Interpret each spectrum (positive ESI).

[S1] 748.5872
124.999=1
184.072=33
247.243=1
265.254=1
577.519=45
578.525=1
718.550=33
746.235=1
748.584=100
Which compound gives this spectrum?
Lipid: PC 33:0 (C41H82NO8P, [M+H]+). Only the total of carbons and double bonds is known. RT = 6.9 min.
Assigned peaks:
  m/z 748.584 precursor
  m/z 577.519 C37H69O4+
  m/z 184.072 C5H15NO4P+

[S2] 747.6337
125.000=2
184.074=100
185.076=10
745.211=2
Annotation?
Ion C42H88N2O6P+, likely [M+H]+ of C42H87N2O6P; structure open. (p = 1.00). RT = 7.2 min.
Assigned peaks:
  m/z 184.074 C5H15NO4P+

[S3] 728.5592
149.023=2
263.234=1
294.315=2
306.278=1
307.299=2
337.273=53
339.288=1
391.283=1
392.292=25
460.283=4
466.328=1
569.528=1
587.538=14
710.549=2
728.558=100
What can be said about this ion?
Composition C41H79NO7P+; not identified further. (p = 0.99). RT = 7.4 min.
Assigned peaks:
  m/z 728.558 precursor
  m/z 587.538 C39H71O3+
  m/z 460.283 C23H43NO6P+
  m/z 392.292 C20H43NO4P+
  m/z 337.273 C21H37O3+
  m/z 307.299 C21H39O+

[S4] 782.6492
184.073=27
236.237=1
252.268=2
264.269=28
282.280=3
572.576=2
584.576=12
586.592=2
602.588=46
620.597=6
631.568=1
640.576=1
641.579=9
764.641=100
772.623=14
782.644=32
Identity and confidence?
Ion C46H88NO8+, likely [M+H]+ of C46H87NO8; structure open. Class: Sphingolipids. (p = 0.96). RT = 7.5 min.
Assigned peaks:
  m/z 782.644 precursor
  m/z 764.641 C46H86NO7+ (H2O lost)
  m/z 620.597 C40H78NO3+
  m/z 602.588 C40H76NO2+
  m/z 584.576 C40H74NO+
  m/z 264.269 C18H34N+
  m/z 184.073 C9H12O4+•

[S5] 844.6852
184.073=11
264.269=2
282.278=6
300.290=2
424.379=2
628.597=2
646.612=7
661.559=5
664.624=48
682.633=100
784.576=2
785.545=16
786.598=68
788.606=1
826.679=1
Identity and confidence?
Ion C48H94NO10+, likely [M+H]+ of C48H93NO10; structure open. (p = 0.97). RT = 7.6 min.
Assigned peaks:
  m/z 682.633 C42H84NO5+
  m/z 664.624 C42H82NO4+
  m/z 661.559 C38H77O8+
  m/z 646.612 C42H80NO3+
  m/z 282.278 C18H36NO+
  m/z 184.073 C9H12O4+•

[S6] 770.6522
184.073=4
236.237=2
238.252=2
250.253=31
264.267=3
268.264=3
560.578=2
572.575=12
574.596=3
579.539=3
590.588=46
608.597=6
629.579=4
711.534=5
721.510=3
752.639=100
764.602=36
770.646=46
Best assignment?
Ion C45H88NO8+, likely [M+H]+ of C45H87NO8; structure open. Class: Sphingolipids. (p = 0.95). RT = 7.7 min.
Assigned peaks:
  m/z 770.646 precursor
  m/z 752.639 C45H86NO7+ (H2O lost)
  m/z 608.597 C39H78NO3+
  m/z 590.588 C39H76NO2+
  m/z 572.575 C39H74NO+
  m/z 250.253 C17H32N+

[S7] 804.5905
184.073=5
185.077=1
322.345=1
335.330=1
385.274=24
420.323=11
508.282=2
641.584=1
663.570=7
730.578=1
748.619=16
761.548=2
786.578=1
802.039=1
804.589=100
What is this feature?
Composition C47H83NO7P+; not identified further. (p = 0.95). RT = 7.8 min.
Assigned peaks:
  m/z 804.589 precursor
  m/z 761.548 C45H78O7P+ (C2H5N lost)
  m/z 508.282 C27H43NO6P+
  m/z 420.323 C22H47NO4P+
  m/z 335.330 C23H43O+
  m/z 184.073 C5H15NO4P+

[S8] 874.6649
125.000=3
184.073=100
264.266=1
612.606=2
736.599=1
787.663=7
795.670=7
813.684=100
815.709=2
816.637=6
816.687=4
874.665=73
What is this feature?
Level 3: PC O-44:7 | C52H92NO7P | [M+H]+. RT = 7.8 min.
Assigned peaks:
  m/z 874.665 precursor
  m/z 184.073 C5H15NO4P+

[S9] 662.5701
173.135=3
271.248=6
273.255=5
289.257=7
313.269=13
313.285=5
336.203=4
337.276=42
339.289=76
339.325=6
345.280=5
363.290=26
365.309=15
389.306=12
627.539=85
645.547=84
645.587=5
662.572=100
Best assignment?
Composition C41H76NO5+; not identified further. (p = 0.99). RT = 8.0 min.
Assigned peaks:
  m/z 662.572 precursor
  m/z 645.547 C41H73O5+ (NH3 lost)
  m/z 627.539 C41H71O4+ (H2O + NH3 lost)
  m/z 389.306 C25H41O3+
  m/z 363.290 C23H39O3+
  m/z 345.280 C23H37O2+
  m/z 339.325 C22H43O2+
  m/z 339.289 C21H39O3+
  m/z 337.276 C24H35N+•

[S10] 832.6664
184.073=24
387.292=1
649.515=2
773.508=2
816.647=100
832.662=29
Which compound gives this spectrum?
Not annotated. RT = 8.1 min

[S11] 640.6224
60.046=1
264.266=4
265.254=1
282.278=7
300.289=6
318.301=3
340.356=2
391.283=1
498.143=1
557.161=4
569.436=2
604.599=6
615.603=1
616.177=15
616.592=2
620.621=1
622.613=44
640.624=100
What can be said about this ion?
Ion C40H82NO4+, likely [M+H]+ of C40H81NO4; structure open. (p = 0.99). RT = 8.3 min.
Assigned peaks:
  m/z 640.624 precursor
  m/z 622.613 C40H80NO3+ (H2O lost)
  m/z 318.301 C18H40NO3+
  m/z 300.289 C18H38NO2+
  m/z 282.278 C18H36NO+

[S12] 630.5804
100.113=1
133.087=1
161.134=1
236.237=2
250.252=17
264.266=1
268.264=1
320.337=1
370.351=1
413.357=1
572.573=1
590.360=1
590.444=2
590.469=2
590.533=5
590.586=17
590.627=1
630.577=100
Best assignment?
Ion C39H77NNaO3+, likely [M+Na]+ of C39H77NO3; structure open. Class: Sphingolipids. (p = 0.92). RT = 8.3 min.
Assigned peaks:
  m/z 630.577 precursor
  m/z 572.573 C37H75NNaO+ (C2H2O2 lost)
  m/z 268.264 C17H34NO+
  m/z 264.266 C16H35NNa+
  m/z 250.252 C17H32N+
  m/z 236.237 C16H30N+

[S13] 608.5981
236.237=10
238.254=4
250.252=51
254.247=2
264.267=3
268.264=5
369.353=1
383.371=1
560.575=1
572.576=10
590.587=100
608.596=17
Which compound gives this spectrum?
Composition C39H78NO3+; not identified further. Class: Sphingolipids. (p = 1.00). RT = 8.3 min.
Assigned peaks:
  m/z 608.596 precursor
  m/z 590.587 C39H76NO2+ (H2O lost)
  m/z 572.576 C39H74NO+ (2 H2O lost)
  m/z 268.264 C17H34NO+
  m/z 250.252 C17H32N+
  m/z 236.237 C16H30N+

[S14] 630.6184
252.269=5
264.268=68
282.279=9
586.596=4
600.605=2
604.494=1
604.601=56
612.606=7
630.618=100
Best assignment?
Composition C42H80NO2+; not identified further. (p = 1.00). RT = 8.5 min.
Assigned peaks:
  m/z 630.618 precursor
  m/z 612.606 C42H78NO+ (H2O lost)
  m/z 604.601 C40H78NO2+ (C2H2 lost)
  m/z 586.596 C40H76NO+ (C2H4O lost)
  m/z 282.279 C18H36NO+
  m/z 264.268 C18H34N+
  m/z 252.269 C17H34N+

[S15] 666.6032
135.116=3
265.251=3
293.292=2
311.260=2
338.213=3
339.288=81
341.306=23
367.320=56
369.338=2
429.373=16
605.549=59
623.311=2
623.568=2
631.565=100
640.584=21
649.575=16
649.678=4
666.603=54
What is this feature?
Composition C41H80NO5+; not identified further. (p = 1.00). RT = 8.6 min.
Assigned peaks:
  m/z 666.603 precursor
  m/z 649.575 C41H77O5+ (NH3 lost)
  m/z 640.584 C39H78NO5+ (C2H2 lost)
  m/z 631.565 C41H75O4+ (H2O + NH3 lost)
  m/z 605.549 C39H73O4+ (C2H7NO lost)
  m/z 367.320 C23H43O3+
  m/z 341.306 C21H41O3+
  m/z 339.288 C21H39O3+

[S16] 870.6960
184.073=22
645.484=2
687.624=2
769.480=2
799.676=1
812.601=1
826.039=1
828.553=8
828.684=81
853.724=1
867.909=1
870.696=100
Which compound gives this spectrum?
Ion C50H97NO8P+, likely [M+H]+ of C50H96NO8P; structure open. (p = 0.92). RT = 8.7 min.
Assigned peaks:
  m/z 870.696 precursor
  m/z 828.684 C48H95NO7P+ (C2H2O lost)
  m/z 184.073 C5H15NO4P+

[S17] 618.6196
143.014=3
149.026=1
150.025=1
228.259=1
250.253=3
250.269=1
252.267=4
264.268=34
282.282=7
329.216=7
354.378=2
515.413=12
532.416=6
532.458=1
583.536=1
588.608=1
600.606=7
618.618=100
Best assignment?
Composition C41H80NO2+; not identified further. Class: Sphingolipids. (p = 0.95). RT = 8.7 min.
Assigned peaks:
  m/z 618.618 precursor
  m/z 600.606 C41H78NO+ (H2O lost)
  m/z 264.268 C18H34N+
  m/z 252.267 C17H34N+
  m/z 250.253 C17H32N+

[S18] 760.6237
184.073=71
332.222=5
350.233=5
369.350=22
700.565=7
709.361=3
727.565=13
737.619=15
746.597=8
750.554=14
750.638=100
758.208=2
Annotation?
ether phosphatidylcholine; PC O-35:1; C43H86NO7P; [M+H]+. RT = 8.8 min.
Assigned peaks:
  m/z 700.565 C40H79NO6P+ (C3H8O lost)
  m/z 369.350 C27H45+
  m/z 350.233 C20H32NO4+
  m/z 332.222 C20H30NO3+
  m/z 184.073 C5H15NO4P+

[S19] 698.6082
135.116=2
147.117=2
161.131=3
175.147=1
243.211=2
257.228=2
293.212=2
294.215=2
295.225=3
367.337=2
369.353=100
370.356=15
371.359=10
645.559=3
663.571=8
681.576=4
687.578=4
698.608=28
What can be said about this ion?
Ion C45H80NO4+, likely [M+NH4]+ of C45H76O4; structure open. (p = 0.93). RT = 8.8 min.
Assigned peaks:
  m/z 698.608 precursor
  m/z 663.571 C45H75O3+ (H2O + NH3 lost)
  m/z 369.353 C27H45+

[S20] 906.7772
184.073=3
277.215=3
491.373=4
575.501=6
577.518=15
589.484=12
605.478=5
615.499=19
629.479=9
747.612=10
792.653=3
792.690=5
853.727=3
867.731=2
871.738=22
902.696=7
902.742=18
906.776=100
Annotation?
Composition C55H104NO8+; not identified further. (p = 0.99). RT = 8.8 min.
Assigned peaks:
  m/z 906.776 precursor
  m/z 871.738 C55H99O7+ (H2O + NH3 lost)
  m/z 853.727 C55H97O6+ (2 H2O + NH3 lost)
  m/z 792.690 C52H90NO4+
  m/z 747.612 C46H83O7+
  m/z 605.478 C37H65O6+
  m/z 589.484 C37H65O5+
  m/z 577.518 C37H69O4+
  m/z 575.501 C37H67O4+
  m/z 491.373 C30H51O5+
  m/z 277.215 C18H29O2+
  m/z 184.073 C9H12O4+•

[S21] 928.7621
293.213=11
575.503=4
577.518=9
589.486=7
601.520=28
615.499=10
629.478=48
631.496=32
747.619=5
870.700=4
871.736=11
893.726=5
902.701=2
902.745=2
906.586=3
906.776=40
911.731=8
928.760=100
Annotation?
Composition C55H103NNaO8+; not identified further. This ion alone may not settle the call. (p = 0.96). RT = 8.8 min.
Assigned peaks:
  m/z 928.760 precursor
  m/z 911.731 C55H100NaO8+ (NH3 lost)
  m/z 631.496 C39H67O6+
  m/z 629.478 C37H66NaO6+
  m/z 589.486 C37H65O5+
  m/z 293.213 C18H29O3+

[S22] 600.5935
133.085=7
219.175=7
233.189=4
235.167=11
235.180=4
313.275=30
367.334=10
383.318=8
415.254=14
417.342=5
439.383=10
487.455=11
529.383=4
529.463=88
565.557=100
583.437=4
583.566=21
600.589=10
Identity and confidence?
Ion C37H78NO4+, likely [M+NH4]+ of C37H74O4; structure open. (p = 0.98). RT = 9.0 min.
Assigned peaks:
  m/z 600.589 precursor
  m/z 583.566 C37H75O4+ (NH3 lost)
  m/z 565.557 C37H73O3+ (H2O + NH3 lost)
  m/z 313.275 C19H37O3+
  m/z 233.189 C16H25O+
  m/z 219.175 C15H23O+

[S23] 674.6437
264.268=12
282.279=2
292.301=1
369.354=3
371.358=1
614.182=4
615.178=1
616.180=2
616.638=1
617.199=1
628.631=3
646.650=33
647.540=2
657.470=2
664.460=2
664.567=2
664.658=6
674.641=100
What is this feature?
Composition C42H85NNaO3+; not identified further. This ion alone may not settle the call. (p = 0.98). RT = 9.2 min.
Assigned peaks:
  m/z 674.641 precursor
  m/z 646.650 C41H85NNaO2+ (CO lost)
  m/z 369.354 C27H45+
  m/z 282.279 C18H36NO+

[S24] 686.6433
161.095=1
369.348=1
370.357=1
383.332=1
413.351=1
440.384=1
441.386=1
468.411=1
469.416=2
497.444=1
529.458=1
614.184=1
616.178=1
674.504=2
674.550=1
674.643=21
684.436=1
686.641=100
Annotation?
Lipid Cer 43:1;O2 (C43H85NO3, [M+Na]+); chains and positions are not fixed. This ion alone may not settle the call. (p = 0.92). RT = 9.2 min

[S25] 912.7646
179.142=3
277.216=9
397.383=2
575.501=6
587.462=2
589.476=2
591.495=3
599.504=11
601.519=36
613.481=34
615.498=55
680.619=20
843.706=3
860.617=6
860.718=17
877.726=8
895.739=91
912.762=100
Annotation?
Composition C57H102NO7+; not identified further. (p = 1.00). RT = 9.3 min.
Assigned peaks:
  m/z 912.762 precursor
  m/z 895.739 C57H99O7+ (NH3 lost)
  m/z 877.726 C57H97O6+ (H2O + NH3 lost)
  m/z 860.718 C56H94NO5+ (CH8O2 lost)
  m/z 680.619 C42H82NO5+
  m/z 615.498 C39H67O5+
  m/z 613.481 C39H65O5+
  m/z 601.519 C39H69O4+
  m/z 599.504 C39H67O4+
  m/z 575.501 C37H67O4+
  m/z 277.216 C18H29O2+

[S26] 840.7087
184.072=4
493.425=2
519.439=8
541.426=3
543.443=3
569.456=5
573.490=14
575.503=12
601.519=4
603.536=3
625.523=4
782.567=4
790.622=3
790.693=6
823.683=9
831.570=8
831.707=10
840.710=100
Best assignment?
Composition C53H94NO6+; not identified further. (p = 0.98). RT = 9.7 min.
Assigned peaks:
  m/z 840.710 precursor
  m/z 823.683 C53H91O6+ (NH3 lost)
  m/z 790.693 C49H92NO6+ (C4H2 lost)
  m/z 625.523 C41H69O4+
  m/z 603.536 C39H71O4+
  m/z 601.519 C39H69O4+
  m/z 575.503 C37H67O4+
  m/z 573.490 C37H65O4+
  m/z 569.456 C37H61O4+
  m/z 543.443 C35H59O4+
  m/z 541.426 C35H57O4+
  m/z 519.439 C33H59O4+
  m/z 493.425 C31H57O4+
  m/z 184.072 C9H12O4+•

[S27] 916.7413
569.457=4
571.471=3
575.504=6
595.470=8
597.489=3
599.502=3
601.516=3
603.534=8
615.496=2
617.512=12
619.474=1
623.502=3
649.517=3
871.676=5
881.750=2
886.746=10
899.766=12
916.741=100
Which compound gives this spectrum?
Level 3: TG 56:10 | C59H94O6 | [M+NH4]+. RT = 9.8 min.
Assigned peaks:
  m/z 916.741 precursor
  m/z 649.517 C43H69O4+
  m/z 623.502 C41H67O4+
  m/z 619.474 C41H63O4+
  m/z 617.512 C39H69O5+
  m/z 615.496 C39H67O5+
  m/z 603.534 C39H71O4+
  m/z 601.516 C39H69O4+
  m/z 599.502 C39H67O4+
  m/z 597.489 C39H65O4+
  m/z 595.470 C39H63O4+
  m/z 575.504 C37H67O4+
  m/z 571.471 C37H63O4+
  m/z 569.457 C37H61O4+

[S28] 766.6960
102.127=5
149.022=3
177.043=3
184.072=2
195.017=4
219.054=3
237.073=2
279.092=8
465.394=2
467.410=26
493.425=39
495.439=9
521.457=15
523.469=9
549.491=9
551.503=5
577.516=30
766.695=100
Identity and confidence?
Composition C47H92NO6+; not identified further. (p = 1.00). RT = 9.9 min.
Assigned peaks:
  m/z 766.695 precursor
  m/z 577.516 C37H69O4+
  m/z 551.503 C35H67O4+
  m/z 549.491 C35H65O4+
  m/z 523.469 C33H63O4+
  m/z 521.457 C33H61O4+
  m/z 495.439 C31H59O4+
  m/z 493.425 C31H57O4+
  m/z 467.410 C29H55O4+
  m/z 465.394 C29H53O4+

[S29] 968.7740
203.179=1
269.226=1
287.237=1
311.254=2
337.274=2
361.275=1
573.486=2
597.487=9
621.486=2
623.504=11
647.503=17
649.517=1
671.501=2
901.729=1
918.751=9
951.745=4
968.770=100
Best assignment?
Composition C63H102NO6+; not identified further. (p = 1.00). RT = 9.9 min.
Assigned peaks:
  m/z 968.770 precursor
  m/z 951.745 C63H99O6+ (NH3 lost)
  m/z 918.751 C59H100NO6+ (C4H2 lost)
  m/z 901.729 C59H97O6+ (C4H5N lost)
  m/z 671.501 C45H67O4+
  m/z 649.517 C43H69O4+
  m/z 647.503 C43H67O4+
  m/z 623.504 C41H67O4+
  m/z 621.486 C41H65O4+
  m/z 597.487 C39H65O4+
  m/z 573.486 C37H65O4+
  m/z 361.275 C23H37O3+
  m/z 337.274 C21H37O3+
  m/z 287.237 C20H31O+
  m/z 269.226 C20H29+
  m/z 203.179 C15H23+

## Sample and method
Species: Mus musculus
Time: 10 months
Material: plasma
Treatment: maternal Western high-fat diet, no BPA
Dataset: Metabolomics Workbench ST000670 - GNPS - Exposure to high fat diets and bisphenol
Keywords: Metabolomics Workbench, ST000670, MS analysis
